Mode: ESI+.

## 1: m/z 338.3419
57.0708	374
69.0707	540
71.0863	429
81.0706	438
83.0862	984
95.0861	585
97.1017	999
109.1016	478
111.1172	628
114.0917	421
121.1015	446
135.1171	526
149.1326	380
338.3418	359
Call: Composition C22H44NO+; not identified further. Likely class: Fatty Acyls. Retention 15.3 min.

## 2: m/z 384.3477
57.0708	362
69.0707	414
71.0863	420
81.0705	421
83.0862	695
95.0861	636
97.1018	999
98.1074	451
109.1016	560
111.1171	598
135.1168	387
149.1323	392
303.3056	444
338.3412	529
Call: Composition C23H46NO3+; not identified further. Retention 15.3 min.

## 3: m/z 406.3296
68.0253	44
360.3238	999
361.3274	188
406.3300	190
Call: Composition C23H45NNaO3+; not identified further. Another ion of the same compound would help confirm this. Retention 15.4 min.

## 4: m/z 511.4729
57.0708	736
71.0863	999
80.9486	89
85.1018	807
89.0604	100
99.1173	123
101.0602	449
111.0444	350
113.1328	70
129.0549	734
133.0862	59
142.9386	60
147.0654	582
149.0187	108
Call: Main product ions: 85.1018 C6H13+, 71.0863 C5H11+. Composition C32H63O4+; not identified further. Likely class: Fatty Acyls. Retention 15.4 min.

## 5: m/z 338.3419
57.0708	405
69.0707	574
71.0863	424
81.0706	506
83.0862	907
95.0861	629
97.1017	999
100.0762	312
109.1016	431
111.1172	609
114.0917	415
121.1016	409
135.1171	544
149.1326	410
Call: Assigned ions: 135.1171 C10H15+, 111.1172 C8H15+, 97.1017 C7H13+, 95.0861 C7H11+, 83.0862 C6H11+, 69.0707 C5H9+. Composition C22H44NO+; not identified further. Likely class: Fatty Acyls. Retention 15.5 min.

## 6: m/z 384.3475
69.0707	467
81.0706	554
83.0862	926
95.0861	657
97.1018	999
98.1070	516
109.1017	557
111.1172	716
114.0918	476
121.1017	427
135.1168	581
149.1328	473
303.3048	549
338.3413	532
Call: Fragment formulas: 111.1172 C8H15+, 97.1018 C7H13+, 95.0861 C7H11+, 83.0862 C6H11+. Ion C23H46NO3+, likely [M+H]+ of C23H45NO3; structure open. Retention 15.5 min.

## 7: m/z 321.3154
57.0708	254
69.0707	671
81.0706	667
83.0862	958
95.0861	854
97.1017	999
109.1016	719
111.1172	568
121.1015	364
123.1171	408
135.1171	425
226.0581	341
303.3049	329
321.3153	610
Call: Composition C22H41O+; not identified further. Retention 15.5 min.

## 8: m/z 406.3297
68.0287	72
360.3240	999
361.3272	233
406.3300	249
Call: Composition C23H45NNaO3+; not identified further. Another ion of the same compound would help confirm this. Retention 15.5 min.

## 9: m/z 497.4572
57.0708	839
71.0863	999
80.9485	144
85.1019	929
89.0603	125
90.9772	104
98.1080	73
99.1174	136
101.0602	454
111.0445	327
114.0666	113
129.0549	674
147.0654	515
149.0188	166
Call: Best formula C31H60O4 as [M+H]+; not identified further. Retention 15.5 min.

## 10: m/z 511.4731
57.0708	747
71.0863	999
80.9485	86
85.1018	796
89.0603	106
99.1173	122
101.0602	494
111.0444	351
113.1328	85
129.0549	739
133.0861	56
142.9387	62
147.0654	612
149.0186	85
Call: Assigned ions: 85.1018 C6H13+, 71.0863 C5H11+. Composition C32H63O4+; not identified further. Retention 15.6 min.

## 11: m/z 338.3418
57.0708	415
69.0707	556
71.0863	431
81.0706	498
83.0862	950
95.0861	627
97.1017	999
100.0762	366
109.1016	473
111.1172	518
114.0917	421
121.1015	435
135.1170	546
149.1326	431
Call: Composition C22H44NO+; not identified further. Likely class: Fatty Acyls. Retention 15.7 min.

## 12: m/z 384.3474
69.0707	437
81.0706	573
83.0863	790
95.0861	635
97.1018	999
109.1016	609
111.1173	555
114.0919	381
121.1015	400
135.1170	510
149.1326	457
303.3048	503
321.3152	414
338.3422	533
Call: Composition C23H46NO3+; not identified further. Retention 15.7 min.

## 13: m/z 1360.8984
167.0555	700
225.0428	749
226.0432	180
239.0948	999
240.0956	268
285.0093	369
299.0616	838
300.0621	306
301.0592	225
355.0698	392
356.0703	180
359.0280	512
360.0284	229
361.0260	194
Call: Unknown. Retention 15.8 min.

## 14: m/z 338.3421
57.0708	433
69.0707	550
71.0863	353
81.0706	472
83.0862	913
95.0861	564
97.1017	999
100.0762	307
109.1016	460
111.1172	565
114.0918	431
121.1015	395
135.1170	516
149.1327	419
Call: Main product ions: 111.1172 C8H15+, 97.1017 C7H13+, 95.0861 C7H11+, 83.0862 C6H11+. Composition C22H44NO+; not identified further. Likely class: Fatty Acyls. Retention 15.9 min.

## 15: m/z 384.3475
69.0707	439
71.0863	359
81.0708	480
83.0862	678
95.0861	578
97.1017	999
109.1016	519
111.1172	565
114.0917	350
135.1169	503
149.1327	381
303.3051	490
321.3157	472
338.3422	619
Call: Main product ions: 338.3422 C22H44NO+, 97.1017 C7H13+, 95.0861 C7H11+, 83.0862 C6H11+. Ion C23H46NO3+, likely [M+H]+ of C23H45NO3; structure open. Retention 15.9 min.
Ranked candidates for C23H45NO3 [M+H]+: 23-amino-23-oxotricosanoic acid, NC(=O)CCCCCCCCCCCCCCCCCCCCCC(=O)O 14% | something else 86%

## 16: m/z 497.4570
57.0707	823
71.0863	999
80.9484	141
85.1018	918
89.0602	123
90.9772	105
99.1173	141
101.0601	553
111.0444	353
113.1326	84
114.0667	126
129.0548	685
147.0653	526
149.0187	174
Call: Fragments: 85.1018 C6H13+, 71.0863 C5H11+, 57.0707 C4H9+. C31H61O4+ fits the precursor and fragments; [M+H]+ of C31H60O4. Structure not assigned. Retention 15.9 min.

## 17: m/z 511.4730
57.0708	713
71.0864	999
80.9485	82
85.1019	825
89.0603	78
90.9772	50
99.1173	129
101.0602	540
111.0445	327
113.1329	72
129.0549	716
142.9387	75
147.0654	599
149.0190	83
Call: Fragment formulas: 129.0549 C6H9O3+, 85.1019 C6H13+, 71.0864 C5H11+. Composition C32H63O4+; not identified further. Likely class: Fatty Acyls. Retention 16.0 min.

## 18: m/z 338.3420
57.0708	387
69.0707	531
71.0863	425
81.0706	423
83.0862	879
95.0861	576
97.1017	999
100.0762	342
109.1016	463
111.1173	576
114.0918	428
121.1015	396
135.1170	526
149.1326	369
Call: Fragment formulas: 135.1170 C10H15+, 111.1173 C8H15+, 97.1017 C7H13+, 95.0861 C7H11+, 83.0862 C6H11+, 69.0707 C5H9+. Composition C22H44NO+; not identified further. Likely class: Fatty Acyls. Retention 16.1 min.

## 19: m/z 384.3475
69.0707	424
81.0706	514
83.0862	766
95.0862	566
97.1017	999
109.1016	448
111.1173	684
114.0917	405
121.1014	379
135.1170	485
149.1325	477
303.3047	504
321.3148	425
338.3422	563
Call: Composition C23H46NO3+; not identified further. Retention 16.1 min.

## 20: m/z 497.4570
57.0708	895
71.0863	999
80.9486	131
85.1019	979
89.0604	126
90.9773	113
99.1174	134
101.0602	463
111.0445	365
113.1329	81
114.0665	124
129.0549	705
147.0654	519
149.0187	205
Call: Fragments: 129.0549 C6H9O3+, 85.1019 C6H13+, 71.0863 C5H11+, 57.0708 C4H9+. Ion C31H61O4+; neutral C31H60O4, RDBE 2; structure open. Retention 16.1 min.

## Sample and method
Organism or sample type: Mus musculus
Mass spectrometer: Q Exactive Plus
Treatment: imidacloprid
Material: cells
Strain: Neuro-2a
Data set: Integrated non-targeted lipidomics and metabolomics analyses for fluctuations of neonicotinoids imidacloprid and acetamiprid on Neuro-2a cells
